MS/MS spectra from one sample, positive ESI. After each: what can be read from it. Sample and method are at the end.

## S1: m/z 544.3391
other peaks (0-25%) at m/z 86.098 / 104.107 [C5H14NO+] / 111.050 / 125.000 [C2H6O4P+] / 193.055 / 313.270 / 365.309 [C26H39N+•] / 412.942 / 453.948 / 483.245 / 487.419 / 498.486 / 498.987 / 507.497 / 510.005 / 542.325.
main peaks (25-100%) at m/z 184.073 [C5H15NO4P+] / 544.339 [C28H51NO7P+ (precursor)].
Interpretation: Lipid: LPC 20:4 (C28H50NO7P, [M+H]+). It comes off at 7.3 min.

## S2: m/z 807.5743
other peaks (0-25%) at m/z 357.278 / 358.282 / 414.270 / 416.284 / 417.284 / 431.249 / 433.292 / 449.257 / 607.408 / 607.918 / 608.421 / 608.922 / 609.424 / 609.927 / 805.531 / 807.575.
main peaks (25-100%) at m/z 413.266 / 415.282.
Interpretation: Ion formula C48H80NaO8+; adduct and structure open. Confidence 1.00. It comes off at 6.8 min.

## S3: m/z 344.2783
other peaks (0-25%) at m/z 82.066 [C5H8N+] / 98.060 [C5H8NO+] / 126.097 / 127.112 [C8H15O+] / 131.084 [C10H11+] / 145.102 / 175.112 [C12H15O+ (loss of C7H23NO3)] / 181.159 [C12H21O+ (loss of C7H17NO3)] / 201.163 / 245.226 [C18H29+ (loss of CH9NO4)] / 291.227 / 309.258 / 310.271 / 327.272 / 344.278 [C19H38NO4+ (precursor)].
main peaks (25-100%) at m/z 278.250 / 308.257 [C19H34NO2+ (loss of 2 H2O)] / 326.266 [C19H36NO3+ (loss of H2O)].
Interpretation: Ion formula C19H38NO4+; adduct and structure open. Confidence 0.98. It comes off at 4.1 min.

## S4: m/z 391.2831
other peaks (0-25%) at m/z 107.085 [C8H11+] / 119.085 [C9H11+] / 147.116 [C11H15+] / 161.132 [C12H17+] / 175.149 [C13H19+] / 185.135 / 187.147 [C14H19+] / 207.137 [C13H19O2+ (loss of C11H20O2)] / 213.163 [C16H21+ (loss of C8H18O4)] / 227.180 [C17H23+ (loss of C7H16O4)] / 241.193 [C18H25+ (loss of C6H14O4)] / 247.166 / 261.187 / 356.266 / 374.279 / 391.284 [C24H39O4+ (precursor)].
main peaks (25-100%) at m/z 355.262 [C24H35O2+ (loss of 2 H2O)] / 373.273 [C24H37O3+ (loss of H2O)].
Interpretation: Ion formula C24H39O4+; adduct and structure open. Confidence 1.00. It comes off at 4.9 min.

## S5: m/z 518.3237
other peaks (0-25%) at m/z 86.099 / 104.108 / 105.111 / 125.000 [C2H6O4P+] / 184.005 / 185.076 / 264.266 / 265.267 / 337.197 / 498.484 / 500.308 / 501.299 [C26H46O7P+ (loss of NH3)] / 515.260 / 515.368 / 516.267 / 516.305.
main peaks (25-100%) at m/z 184.073 [C5H15NO4P+] / 518.324 [C26H49NO7P+ (precursor)].
Interpretation: Fragments are those of a lysophosphatidylcholine. Mass fits LPC 18:3, C26H48NO7P, as [M+H]+. It comes off at 6.8 min.

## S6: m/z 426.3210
other peaks (0-25%) at m/z 131.085 [C10H11+] / 133.100 [C10H13+] / 147.115 / 159.120 / 161.131 [C12H17+] / 207.138 / 213.164 [C16H21+] / 223.166 / 231.174 / 247.167 / 259.165 / 356.261 / 391.286 [C24H39O4+ (loss of H2O + NH3)] / 419.766 / 426.323 [C24H44NO5+ (precursor)].
main peaks (25-100%) at m/z 355.261 [C24H35O2+ (loss of H9NO3)] / 373.273 [C24H37O3+ (loss of 2 H2O + NH3)] / 374.276.
Interpretation: Formula C24H40O5, ion [M+NH4]+. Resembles cholic acid (CC(CCC(=O)O)C1CCC2C3C(O)CC4CC(O)CCC4(C)C3CC(O)C12C) but not peak for peak; possibly an isomer. It comes off at 5.6 min.

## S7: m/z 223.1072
other peaks (0-25%) at m/z 84.083 / 86.096 / 121.081 / 129.102 / 130.085 / 130.103 / 143.116 / 149.059 [C9H9O2+ (loss of C2H6N2O)] / 167.088 / 173.128 / 175.125 / 199.093 / 205.096 [C11H13N2O2+ (loss of H2O)] / 218.152.
main peaks (25-100%) at m/z 120.081 [C8H10N+ (loss of C3H5NO3)] / 166.087 [C9H12NO2+ (loss of C2H3NO)] / 177.102 [C10H13N2O+ (loss of CH2O2)] / 223.107 [C11H15N2O3+ (precursor)].
Interpretation: [M+H]+ of C11H14N2O3. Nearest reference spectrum Glycyl-L-phenylalanine, NCC(=O)NC(Cc1ccccc1)C(=O)O; the fit is partial, so an isomer is as likely. It comes off at 1.8 min.

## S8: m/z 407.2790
other peaks (0-25%) at m/z 121.064 [C8H9O+] / 163.115 / 167.951 / 183.118 [C14H15+] / 199.149 / 213.161 / 216.137 / 231.171 / 245.154 [C16H21O2+ (loss of C8H18O3)] / 285.231 / 325.248 / 335.236 [C24H31O+ (loss of H8O4)] / 372.256 / 405.255.
main peaks (25-100%) at m/z 353.244 / 371.259 [C24H35O3+ (loss of 2 H2O)] / 389.268 [C24H37O4+ (loss of H2O)] / 390.270.
Interpretation: Ion formula C24H39O5+; adduct and structure open. Confidence 1.00. It comes off at 4.6 min.

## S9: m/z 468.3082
other peaks (0-25%) at m/z 86.096 [C5H12N+] / 97.102 / 104.107 [C5H14NO+] / 105.112 / 125.000 [C2H6O4P+] / 135.116 / 166.061 / 175.146 / 181.027 / 185.076 / 258.111 [C8H21NO6P+] / 285.243 [C17H33O3+ (loss of C5H14NO4P)] / 411.241 / 415.324 / 450.299 [C22H45NO6P+ (loss of H2O)] / 451.333.
main peaks (25-100%) at m/z 184.073 [C5H15NO4P+] / 468.308 [C22H47NO7P+ (precursor)].
Interpretation: Lipid: LPC 14:0 (C22H46NO7P, [M+H]+). It comes off at 6.7 min.

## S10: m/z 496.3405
other peaks (0-25%) at m/z 125.000 [C2H6O4P+] / 185.075.
main peaks (25-100%) at m/z 184.073 [C5H15NO4P+] / 496.340 [C24H51NO7P+ (precursor)].
Interpretation: Ion formula C24H51NO7P+; adduct and structure open. Class: Glycerophospholipids. Confidence 0.99. It comes off at 7.4 min.

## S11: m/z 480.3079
other peaks (0-25%) at m/z 97.102 / 135.116 / 247.241 / 308.294 / 337.270 / 340.293 / 480.306 [C23H47NO7P+ (precursor)].
main peaks (25-100%) at m/z 339.288 [C21H39O3+ (loss of C2H8NO4P)].
Interpretation: LPE 18:1, C23H46NO7P, [M+H]+; lysophosphatidylethanolamine by its class-specific fragments. It comes off at 7.6 min.

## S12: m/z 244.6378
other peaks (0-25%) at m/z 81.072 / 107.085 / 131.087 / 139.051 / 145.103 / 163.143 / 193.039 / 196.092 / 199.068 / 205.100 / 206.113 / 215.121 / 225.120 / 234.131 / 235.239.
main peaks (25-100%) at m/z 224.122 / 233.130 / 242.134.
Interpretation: Not annotated. It comes off at 5.7 min.

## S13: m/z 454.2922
other peaks (0-25%) at m/z 155.011 / 216.062 [C5H15NO6P+] / 282.279 [C18H36NO+ (loss of C3H9O6P)] / 314.277 / 393.241 [C19H38O6P+ (loss of C2H7NO)] / 437.289.
main peaks (25-100%) at m/z 313.273 [C19H37O3+ (loss of C2H8NO4P)] / 436.282 [C21H43NO6P+ (loss of H2O)] / 454.292 [C21H45NO7P+ (precursor)].
Interpretation: [M+H]+ of LPE 16:0, C21H44NO7P (rule-based lipid annotation). It comes off at 7.5 min.

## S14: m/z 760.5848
other peaks (0-25%) at m/z 124.996 / 147.082 / 184.041 / 185.075 / 560.733 / 587.052 / 757.556 / 757.843 / 758.545.
main peaks (25-100%) at m/z 184.073 [C5H15NO4P+] / 760.585 [C42H83NO8P+ (precursor)].
Interpretation: [M+H]+ of PC 34:1, C42H82NO8P (rule-based lipid annotation). It comes off at 8.1 min.

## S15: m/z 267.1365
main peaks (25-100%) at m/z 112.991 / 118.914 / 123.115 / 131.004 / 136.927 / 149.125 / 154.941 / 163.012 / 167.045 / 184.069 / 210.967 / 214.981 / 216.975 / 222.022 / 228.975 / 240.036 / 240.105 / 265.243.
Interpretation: No annotation. It comes off at 7.5 min.

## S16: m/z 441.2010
other peaks (0-25%) at m/z 117.034 [C8H5O+] / 145.028 [C9H5O2+] / 149.060 [C9H9O2+ from *C=Cc1ccc(O)c(OC)c1] / 178.057 / 248.129 [C14H18NO3+ from *CCCCNC(=O)C=Cc1ccc(O)c(OC)c1] / 266.159 / 291.132.
main peaks (25-100%) at m/z 177.054 [C10H9O3+ feruloyl acylium] / 265.154 [C14H21N2O3+ from *NCCCCNC(=O)C=Cc1ccc(O)c(OC)c1] / 441.201 [C24H29N2O6+ (precursor)].
Interpretation: C24H28N2O6, seen as [M+H]+. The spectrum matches Diferuloyl putrescine, COc1cc(C=CC(=O)NCCCCNC(=O)C=Cc2ccc(O)c(OC)c2)ccc1O (MSI level 2). It comes off at 4.0 min.

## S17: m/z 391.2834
other peaks (0-25%) at m/z 119.089 / 131.085 / 133.102 [C10H13+] / 145.101 [C11H13+] / 191.109 / 199.147 [C15H19+ (loss of C9H20O4)] / 201.159 / 213.163 [C16H21+ (loss of C8H18O4)] / 215.174 / 227.180 [C17H23+ (loss of C7H16O4)] / 241.193 / 337.256 / 356.265 / 374.274.
main peaks (25-100%) at m/z 309.258 [C23H33+ (loss of CH6O4)] / 355.262 [C24H35O2+ (loss of 2 H2O)] / 373.273 [C24H37O3+ (loss of H2O)] / 391.286 [C24H39O4+ (precursor)].
Interpretation: Tentative: 12-Ketolithocholic acid (C24H38O4, [M+H]+), O=C1CC2C(CCC3CC(O)CCC32C)C2CCC(C(C)CCC(=O)O)C12C, or a close isomer. It comes off at 6.3 min.

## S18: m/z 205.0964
other peaks (0-25%) at m/z 118.065 [C8H8N+ (loss of C3H5NO2)] / 132.081 [C9H10N+ (loss of C2H3NO2)] / 143.072 / 144.079 [C10H10N+ (loss of CH3NO2)] / 146.059 [C9H8NO+ (loss of C2H5NO)] / 147.063 / 159.090 [C10H11N2+ (loss of CH2O2)] / 170.060 [C11H8NO+ (loss of H2O + NH3)] / 189.073.
main peaks (25-100%) at m/z 188.070 [C11H10NO2+ (loss of NH3)] / 205.096 [C11H13N2O2+ (precursor)].
Interpretation: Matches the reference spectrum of Tryptophan. Formula C11H12N2O2, ion [M+H]+, structure NC(Cc1c[nH]c2ccccc12)C(=O)O. Ambiguous: O=C(O)CNCc1c[nH]c2ccccc12 fits too. It comes off at 1.8 min.

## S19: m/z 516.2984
other peaks (0-25%) at m/z 147.116 [C11H15+] / 159.117 [C12H15+] / 161.133 / 173.132 [C13H17+] / 185.133 [C14H17+] / 199.147 [C15H19+] / 208.062 [C7H14NO4S+] / 337.253 / 338.259 / 355.261 [C24H35O2+ (loss of C2H11NO5S)] / 463.270 / 480.216 / 481.281 / 482.276 / 498.288.
main peaks (25-100%) at m/z 126.022 [C2H8NO3S+] / 462.266 [C26H40NO4S+ (loss of 3 H2O)] / 480.278 [C26H42NO5S+ (loss of 2 H2O)].
Interpretation: [M+H]+ of C26H45NO7S. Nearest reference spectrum taurohyocholic acid, CC(CCC(=O)NCCS(=O)(=O)O)C1CCC2C3C(O)C(O)C4CC(O)CCC4(C)C3CCC12C; the fit is partial, so an isomer is as likely. The isomer Taurocholic acid (CC(CCC(O)=NCCS(=O)(=O)O)C1CCC2C3C(O)CC4CC(O)CCC4(C)C3CC(O)C12C) fits about as well. It comes off at 4.1 min.

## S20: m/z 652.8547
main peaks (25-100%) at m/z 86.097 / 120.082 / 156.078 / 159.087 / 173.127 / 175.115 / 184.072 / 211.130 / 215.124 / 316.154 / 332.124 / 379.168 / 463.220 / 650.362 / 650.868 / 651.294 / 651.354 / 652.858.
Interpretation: No annotation. It comes off at 4.5 min.

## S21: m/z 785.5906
other peaks (0-25%) at m/z 133.100 [C10H13+] / 184.073 [C9H12O4+•] / 201.166 / 221.152 [C14H21O2+] / 286.071 / 339.266 [C24H35O+] / 355.260 [C24H35O2+] / 358.273 / 358.294 / 373.264 / 375.293 / 448.123 / 449.114 / 769.587 / 777.929 / 782.451 / 782.562.
main peaks (25-100%) at m/z 357.278 [C24H37O2+].
Interpretation: Ion formula C48H81O8+; adduct and structure open. Confidence 0.92. It comes off at 6.8 min.

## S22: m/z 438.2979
other peaks (0-25%) at m/z 84.083 / 98.982 / 142.025 [C2H9NO4P+] / 155.009 / 267.285 / 284.294 [C18H38NO+ (loss of C3H7O5P)] / 285.297 / 337.201 / 364.259 [C18H39NO4P+ (loss of C3H6O2)] / 395.257 / 397.269 / 420.286 [C21H43NO5P+ (loss of H2O)] / 421.290 / 422.299.
main peaks (25-100%) at m/z 266.283 [C18H36N+ (loss of C3H9O6P)] / 438.298 [C21H45NO6P+ (precursor)].
Interpretation: Level 3: C21H44NO6P | [M+H]+ | LPE O-16:1 or isomer. It comes off at 7.7 min.

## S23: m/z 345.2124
other peaks (0-25%) at m/z 84.082 [C5H10N+] / 141.102 [C7H13N2O+] / 143.120 / 155.118 [C8H15N2O+ (loss of C7H14N2O4)] / 343.208.
main peaks (25-100%) at m/z 86.097 [C5H12N+] / 120.080 [C8H10N+] / 129.102 [C6H13N2O+] / 136.078 / 169.097 [C8H13N2O2+ (loss of C7H16N2O3)] / 183.111 [C9H15N2O2+ (loss of C6H14N2O3)] / 186.123 [C8H16N3O2+ (loss of C7H13NO3)] / 200.138 [C9H18N3O2+ (loss of C6H11NO3)] / 201.123 [C9H17N2O3+ (loss of C6H12N2O2)] / 214.118 [C9H16N3O3+ (loss of C6H13NO2)] / 228.135 / 229.118 [C10H17N2O4+ (loss of C5H12N2O)] / 345.212 [C15H29N4O5+ (precursor)].
Interpretation: C15H29N4O5+; most likely C15H28N4O5 as [M+H]+. No structure assigned. Confidence 0.96. It comes off at 2.3 min.

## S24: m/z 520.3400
other peaks (0-25%) at m/z 86.096 / 104.107 [C5H14NO+] / 124.999 [C2H6O4P+] / 166.063 / 185.074 / 258.112 / 337.272 [C21H37O3+ (loss of C5H14NO4P)] / 338.275 / 502.332.
main peaks (25-100%) at m/z 184.074 [C5H15NO4P+] / 520.339 [C26H51NO7P+ (precursor)].
Interpretation: [M+H]+ of LPC 18:2, C26H50NO7P (rule-based lipid annotation). It comes off at 7.3 min.

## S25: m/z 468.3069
other peaks (0-25%) at m/z 121.103 / 142.028 / 155.009 [C3H8O5P+] / 173.020 [C3H10O6P+] / 189.107 / 191.175 / 279.105 / 296.296 / 313.273 [C19H37O3+ (loss of C3H10NO4P)] / 314.277 / 328.291 / 340.855 / 450.298 [C22H45NO6P+ (loss of H2O)] / 451.304 / 461.182 / 466.303.
main peaks (25-100%) at m/z 327.288 [C20H39O3+ (loss of C2H8NO4P)] / 468.306.
Interpretation: Fragments are those of a lysophosphatidylethanolamine. Mass fits LPE 17:0, C22H46NO7P, as [M+H]+. It comes off at 7.8 min.

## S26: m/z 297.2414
other peaks (0-25%) at m/z 81.070 [C6H9+] / 95.086 [C7H11+] / 109.102 [C8H13+ (loss of C10H20O3)] / 121.101 [C9H13+ (loss of C9H20O3)] / 123.117 [C9H15+ (loss of C9H18O3)] / 133.101 [C10H13+ (loss of C8H20O3)] / 135.118 / 137.132 [C10H17+ (loss of C8H16O3)] / 147.117 [C11H15+ (loss of C7H18O3)] / 151.148 [C11H19+ (loss of C7H14O3)] / 173.132 / 179.139 / 243.212 [C18H27+ (loss of 3 H2O)] / 261.219 [C18H29O+ (loss of 2 H2O)] / 262.222 / 280.234.
main peaks (25-100%) at m/z 279.230 [C18H31O2+ (loss of H2O)] / 297.241 [C18H33O3+ (precursor)].
Interpretation: Ion formula C18H33O3+; adduct and structure open. Confidence 1.00. It comes off at 6.1 min.

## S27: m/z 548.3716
other peaks (0-25%) at m/z 124.999 [C2H6O4P+] / 173.073 / 185.091 / 258.110 [C8H21NO6P+] / 281.203 / 290.012 / 290.830 / 313.280 / 358.194 / 507.322 / 526.996 / 527.999 / 530.380 / 531.374 / 537.003.
main peaks (25-100%) at m/z 104.107 [C5H14NO+] / 184.073 [C5H15NO4P+] / 548.371 [C28H55NO7P+ (precursor)].
Interpretation: [M+H]+ of LPC 20:2, C28H54NO7P (rule-based lipid annotation). Double-bond position and branching are not determined. It comes off at 8.1 min.

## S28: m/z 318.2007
other peaks (0-25%) at m/z 87.058 / 102.091 [C5H12NO+] / 129.104 / 130.087 [C6H12NO2+ (loss of C8H16N2O3)] / 132.098 / 197.129 [C10H17N2O2+ (loss of C4H11NO3)] / 202.123 [C13H16NO+ (loss of CH12N2O4)] / 203.138 [C9H19N2O3+ (loss of C5H9NO2)] / 227.174 [C12H23N2O2+ (loss of C2H5NO3)] / 316.154.
main peaks (25-100%) at m/z 86.097 [C5H12N+] / 159.111 [C7H15N2O2+ (loss of C7H13NO3)] / 173.127 [C8H17N2O2+ (loss of C6H11NO3)] / 187.108 [C8H15N2O3+ (loss of C6H13NO2)] / 199.178 / 201.123 [C9H17N2O3+ (loss of C5H11NO2)] / 316.214 / 318.199 [C14H28N3O5+ (precursor)].
Interpretation: C14H28N3O5+; most likely C14H27N3O5 as [M+H]+. No structure assigned. Class: Carboxylic acids and derivatives. Confidence 0.98. It comes off at 2.3 min.

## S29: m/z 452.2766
other peaks (0-25%) at m/z 83.087 / 85.066 / 108.145 / 121.099 / 187.150 / 214.098 / 216.063 [C5H15NO6P+] / 312.268 / 313.217 / 320.293 / 342.770 / 391.217 / 397.670 / 450.408.
main peaks (25-100%) at m/z 280.262 [C18H34NO+ (loss of C3H9O6P)] / 311.258 [C19H35O3+ (loss of C2H8NO4P)] / 434.264 [C21H41NO6P+ (loss of H2O)] / 452.279 [C21H43NO7P+ (precursor)].
Interpretation: Ion formula C21H43NO7P+; adduct and structure open. Confidence 0.93. It comes off at 6.9 min.

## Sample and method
Organism or sample type: Mus musculus
Mass spectrometer: maXis
Study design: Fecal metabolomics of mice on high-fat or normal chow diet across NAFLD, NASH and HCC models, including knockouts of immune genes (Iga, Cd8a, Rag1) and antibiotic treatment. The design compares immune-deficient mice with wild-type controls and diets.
This injection: treatment: normal chow diet; material: feces; antibiotics: none; genotype: wild type; time: 6 months; extract: ethanol-water (9:1); strain: C57Bl/6; health: NASH, lean; method: reverse phase C18, ESI positive, maXis Impact HD
Project: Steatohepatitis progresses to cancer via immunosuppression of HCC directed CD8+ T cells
